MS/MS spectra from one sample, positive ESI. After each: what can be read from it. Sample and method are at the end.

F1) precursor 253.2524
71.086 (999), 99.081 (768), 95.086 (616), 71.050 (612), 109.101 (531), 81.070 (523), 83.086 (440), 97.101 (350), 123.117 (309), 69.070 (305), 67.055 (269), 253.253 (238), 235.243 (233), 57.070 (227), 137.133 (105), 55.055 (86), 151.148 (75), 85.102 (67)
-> The ion is C17H33O+. RT = 7.0 min.
Peak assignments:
55.055 = C4H7+ (loss of C13H26O)
57.070 = C4H9+ (loss of C13H24O)
67.055 = C5H7+ (loss of C12H26O)
69.070 = C5H9+ (loss of C12H24O)
71.050 = C4H7O+ (loss of C13H26)
71.086 = C5H11+ (loss of C12H22O)
81.070 = C6H9+ (loss of C11H24O)
83.086 = C6H11+ (loss of C11H22O)
85.102 = C6H13+ (loss of C11H20O)
95.086 = C7H11+ (loss of C10H22O)
97.101 = C7H13+ (loss of C10H20O)
99.081 = C6H11O+ (loss of C11H22)
109.101 = C8H13+ (loss of C9H20O)
123.117 = C9H15+ (loss of C8H18O)
137.133 = C10H17+ (loss of C7H16O)
151.148 = C11H19+ (loss of C6H14O)
235.243 = C17H31+ (loss of H2O)
253.253 = C17H33O+ precursor

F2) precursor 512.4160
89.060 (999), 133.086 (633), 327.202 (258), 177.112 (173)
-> C26H58NO8+; most likely C26H54O8 as [M+NH4]+. No structure assigned. Likely class: Organooxygen compounds. RT = 6.9 min.
Chance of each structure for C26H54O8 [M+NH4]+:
Dodecylheptaglycol, CCCCCCCCCCCCOCCOCCOCCOCCOCCOCCOCCO, p=0.30
CCCCCCCCCCC(C)OCCOCCOCCOCCOCCOCCOCCO (in silico), p=0.05
not listed, p=0.65
Peak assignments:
89.060 = C4H9O2+
133.086 = C6H13O3+
177.112 = C8H17O4+
327.202 = C14H31O8+ (loss of C12H27N)

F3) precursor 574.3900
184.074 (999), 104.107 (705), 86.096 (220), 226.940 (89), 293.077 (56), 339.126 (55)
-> C30H57NO7P+; most likely C30H56NO7P as [M+H]+. No structure assigned. Likely class: Glycerophospholipids. RT = 6.8 min.
Peak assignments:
86.096 = C5H12N+
104.107 = C5H14NO+
184.074 = C5H15NO4P+

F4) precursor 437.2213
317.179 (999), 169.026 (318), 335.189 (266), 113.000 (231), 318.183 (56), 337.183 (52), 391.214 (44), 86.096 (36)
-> Unknown. RT = 6.9 min

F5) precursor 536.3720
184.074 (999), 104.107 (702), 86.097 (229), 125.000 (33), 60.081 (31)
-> lysophosphatidylcholine; LPC 19:1; C27H54NO7P; [M+H]+. The chain is known only by its carbons and double bonds. RT = 6.7 min.
Peak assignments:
86.097 = C5H12N+
104.107 = C5H14NO+
184.074 = C5H15NO4P+

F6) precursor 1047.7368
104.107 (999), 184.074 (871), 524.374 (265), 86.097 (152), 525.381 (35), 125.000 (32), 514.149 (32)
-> The ion is C52H109N2O14P2+. Likely class: Glycerophospholipids. RT = 6.9 min.
Peak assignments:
86.097 = C5H12N+
104.107 = C5H14NO+
184.074 = C5H15NO4P+

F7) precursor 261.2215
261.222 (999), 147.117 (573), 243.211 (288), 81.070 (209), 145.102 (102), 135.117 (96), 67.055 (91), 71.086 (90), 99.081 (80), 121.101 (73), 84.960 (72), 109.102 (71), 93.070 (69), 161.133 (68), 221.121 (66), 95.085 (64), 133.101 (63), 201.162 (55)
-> The ion is C18H29O+. RT = 6.7 min.
Peak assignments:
67.055 = C5H7+ (loss of C13H22O)
71.086 = C5H11+ (loss of C13H18O)
81.070 = C6H9+ (loss of C12H20O)
93.070 = C7H9+ (loss of C11H20O)
95.085 = C7H11+ (loss of C11H18O)
99.081 = C6H11O+ (loss of C12H18)
109.102 = C8H13+ (loss of C10H16O)
121.101 = C9H13+ (loss of C9H16O)
133.101 = C10H13+ (loss of C8H16O)
135.117 = C10H15+ (loss of C8H14O)
145.102 = C11H13+ (loss of C7H16O)
147.117 = C11H15+ (loss of C7H14O)
161.133 = C12H17+ (loss of C6H12O)
243.211 = C18H27+ (loss of H2O)
261.222 = C18H29O+ precursor

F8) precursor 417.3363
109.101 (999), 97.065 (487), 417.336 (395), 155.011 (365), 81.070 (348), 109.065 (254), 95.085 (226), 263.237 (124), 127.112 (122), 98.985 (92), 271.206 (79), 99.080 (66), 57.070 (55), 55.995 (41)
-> C27H45O3+; most likely C27H44O3 as [M+H]+. No structure assigned. Likely class: Steroids and steroid derivatives. RT = 7.0 min.
Chance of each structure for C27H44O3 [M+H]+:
20,22-Dihydroxycholest-4-en-3-one, CC(C)CCC(O)C(C)(O)C1CCC2C3CCC4=CC(=O)CCC4(C)C3CCC21C, p=0.10
CC(C(O)CCC(C)(C)O)C1CCC2C3CCC4=CC(=O)CCC4(C)C3CCC12C, p=0.07
CC(CCCC(C)(O)CO)C1CCC2C3CCC4=CC(=O)CCC4(C)C3CCC12C, p=0.06
not listed, p=0.77
Peak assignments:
57.070 = C4H9+
81.070 = C6H9+
95.085 = C7H11+
97.065 = C6H9O+
99.080 = C6H11O+
109.065 = C7H9O+
109.101 = C8H13+
127.112 = C8H15O+
263.237 = C18H31O+ (loss of C9H14O2)
271.206 = C19H27O+ (loss of C8H18O2)
417.336 = C27H45O3+ precursor

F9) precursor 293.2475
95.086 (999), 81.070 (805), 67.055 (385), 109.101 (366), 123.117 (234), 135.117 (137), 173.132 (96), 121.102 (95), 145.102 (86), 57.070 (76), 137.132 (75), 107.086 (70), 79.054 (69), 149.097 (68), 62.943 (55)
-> The ion is C19H33O2+. Likely class: Fatty Acyls. RT = 7.0 min.
Peak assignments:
57.070 = C4H9+
67.055 = C5H7+
79.054 = C6H7+
81.070 = C6H9+
95.086 = C7H11+ (loss of C12H22O2)
107.086 = C8H11+ (loss of C11H22O2)
109.101 = C8H13+ (loss of C11H20O2)
121.102 = C9H13+ (loss of C10H20O2)
123.117 = C9H15+ (loss of C10H18O2)
135.117 = C10H15+ (loss of C9H18O2)
137.132 = C10H17+ (loss of C9H16O2)
145.102 = C11H13+ (loss of C8H20O2)
149.097 = C10H13O+ (loss of C9H20O)

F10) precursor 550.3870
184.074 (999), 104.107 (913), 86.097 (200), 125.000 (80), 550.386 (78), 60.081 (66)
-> Fragments are those of a lysophosphatidylcholine. Mass fits LPC 20:1, C28H56NO7P, as [M+H]+. The chain is known only by its carbons and double bonds. RT = 7.0 min.
Peak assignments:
60.081 = C3H10N+
86.097 = C5H12N+
104.107 = C5H14NO+
125.000 = C2H6O4P+
184.074 = C5H15NO4P+
550.386 = C28H57NO7P+ precursor

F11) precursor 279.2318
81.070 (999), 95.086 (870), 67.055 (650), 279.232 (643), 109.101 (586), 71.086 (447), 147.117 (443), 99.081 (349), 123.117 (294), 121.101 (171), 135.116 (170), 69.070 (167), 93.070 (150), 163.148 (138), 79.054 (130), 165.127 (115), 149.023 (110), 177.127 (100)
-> The ion is C18H31O2+. RT = 7.0 min.
Peak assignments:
67.055 = C5H7+
69.070 = C5H9+
71.086 = C5H11+
79.054 = C6H7+
81.070 = C6H9+ (loss of C12H22O2)
93.070 = C7H9+ (loss of C11H22O2)
95.086 = C7H11+ (loss of C11H20O2)
99.081 = C6H11O+ (loss of C12H20O)
109.101 = C8H13+ (loss of C10H18O2)
121.101 = C9H13+ (loss of C9H18O2)
123.117 = C9H15+ (loss of C9H16O2)
135.116 = C10H15+ (loss of C8H16O2)
147.117 = C11H15+ (loss of C7H16O2)
163.148 = C12H19+ (loss of C6H12O2)
165.127 = C11H17O+ (loss of C7H14O)
177.127 = C12H17O+ (loss of C6H14O)
279.232 = C18H31O2+ precursor

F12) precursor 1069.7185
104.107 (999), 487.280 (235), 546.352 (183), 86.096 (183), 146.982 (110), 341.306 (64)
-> The ion is C52H108N2NaO14P2+. RT = 6.9 min.
Peak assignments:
86.096 = C5H12N+
104.107 = C5H14NO+
146.982 = C2H5NaO4P+

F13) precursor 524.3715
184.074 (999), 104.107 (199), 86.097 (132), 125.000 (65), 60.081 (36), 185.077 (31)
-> LPC 18:0, C26H54NO7P, [M+H]+; lysophosphatidylcholine by its class-specific fragments. The spectrum gives chain length, not branching or attachment site. RT = 6.7 min.
Peak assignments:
86.097 = C5H12N+
104.107 = C5H14NO+
125.000 = C2H6O4P+
184.074 = C5H15NO4P+

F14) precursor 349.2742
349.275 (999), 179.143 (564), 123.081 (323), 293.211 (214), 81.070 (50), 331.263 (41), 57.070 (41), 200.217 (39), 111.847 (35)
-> The ion is C22H37O3+. RT = 7.0 min.
Peak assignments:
57.070 = C4H9+
81.070 = C6H9+
123.081 = C8H11O+
179.143 = C12H19O+ (loss of C10H18O2)
293.211 = C18H29O3+ (loss of C4H8)
331.263 = C22H35O2+ (loss of H2O)
349.275 = C22H37O3+ precursor

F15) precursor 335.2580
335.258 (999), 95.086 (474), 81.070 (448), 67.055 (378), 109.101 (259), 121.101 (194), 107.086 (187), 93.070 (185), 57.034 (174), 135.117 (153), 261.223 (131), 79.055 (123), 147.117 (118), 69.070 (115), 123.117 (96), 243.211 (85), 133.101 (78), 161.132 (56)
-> The ion is C21H35O3+. RT = 6.9 min.
Peak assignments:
57.034 = C3H5O+
67.055 = C5H7+
69.070 = C5H9+
79.055 = C6H7+
81.070 = C6H9+
93.070 = C7H9+
95.086 = C7H11+
107.086 = C8H11+
109.101 = C8H13+
121.101 = C9H13+
123.117 = C9H15+
133.101 = C10H13+
135.117 = C10H15+
147.117 = C11H15+ (loss of C10H20O3)
161.132 = C12H17+ (loss of C9H18O3)
243.211 = C18H27+ (loss of C3H8O3)
261.223 = C18H29O+ (loss of C3H6O2)
335.258 = C21H35O3+ precursor

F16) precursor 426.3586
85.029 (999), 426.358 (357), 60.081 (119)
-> The ion is C25H48NO4+. Likely class: Fatty Acyls. RT = 6.7 min.
Peak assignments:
60.081 = C3H10N+
85.029 = C4H5O2+
426.358 = C25H48NO4+ precursor

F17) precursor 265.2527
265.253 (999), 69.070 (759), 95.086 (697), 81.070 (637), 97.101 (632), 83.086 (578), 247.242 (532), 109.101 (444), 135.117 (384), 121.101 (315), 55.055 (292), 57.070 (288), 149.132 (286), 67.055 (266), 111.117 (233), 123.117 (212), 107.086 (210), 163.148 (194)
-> C18H34O2, seen as [M+H-H2O]+: FA 18:1. Double-bond position and branching are not determined. Compound class: fatty acid. RT = 6.7 min.
Peak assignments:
55.055 = C4H7+
57.070 = C4H9+
67.055 = C5H7+ (loss of C13H26O)
69.070 = C5H9+ (loss of C13H24O)
81.070 = C6H9+ (loss of C12H24O)
83.086 = C6H11+ (loss of C12H22O)
95.086 = C7H11+ (loss of C11H22O)
97.101 = C7H13+ (loss of C11H20O)
107.086 = C8H11+ (loss of C10H22O)
109.101 = C8H13+ (loss of C10H20O)
111.117 = C8H15+ (loss of C10H18O)
121.101 = C9H13+ (loss of C9H20O)
123.117 = C9H15+ (loss of C9H18O)
135.117 = C10H15+ (loss of C8H18O)
149.132 = C11H17+ (loss of C7H16O)
163.148 = C12H19+ (loss of C6H14O)
247.242 = C18H31+ (loss of H2O)
265.253 = C18H33O+ precursor

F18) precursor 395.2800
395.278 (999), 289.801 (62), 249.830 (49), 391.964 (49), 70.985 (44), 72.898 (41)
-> Not annotated. RT = 6.6 min

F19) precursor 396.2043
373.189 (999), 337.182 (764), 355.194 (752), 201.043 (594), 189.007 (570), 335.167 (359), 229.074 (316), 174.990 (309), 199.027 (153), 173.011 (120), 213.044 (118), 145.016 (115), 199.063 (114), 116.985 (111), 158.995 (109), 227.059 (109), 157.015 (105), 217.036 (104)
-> Unknown. RT = 7.0 min

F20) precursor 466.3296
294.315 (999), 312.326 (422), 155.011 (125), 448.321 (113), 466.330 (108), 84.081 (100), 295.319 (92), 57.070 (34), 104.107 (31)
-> C23H49NO6P+; most likely C23H48NO6P as [M+H]+. No structure assigned. Likely class: Glycerophospholipids. RT = 7.0 min.
Peak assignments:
84.081 = C5H10N+
155.011 = C3H8O5P+
294.315 = C20H40N+ (loss of C3H9O6P)
312.326 = C20H42NO+ (loss of C3H7O5P)
448.321 = C23H47NO5P+ (loss of H2O)
466.330 = C23H49NO6P+ precursor

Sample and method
Organism or sample type: Mus musculus
Mass spectrometer: Q Exactive
Study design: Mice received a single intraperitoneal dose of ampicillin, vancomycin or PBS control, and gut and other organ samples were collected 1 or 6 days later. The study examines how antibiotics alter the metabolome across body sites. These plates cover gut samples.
Extract: methanol-water (1:1)
Material: ileum
Method: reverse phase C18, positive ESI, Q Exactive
Project: ABX 3D Mouse Plates 1-16
Tags: 3DMouse
MassIVE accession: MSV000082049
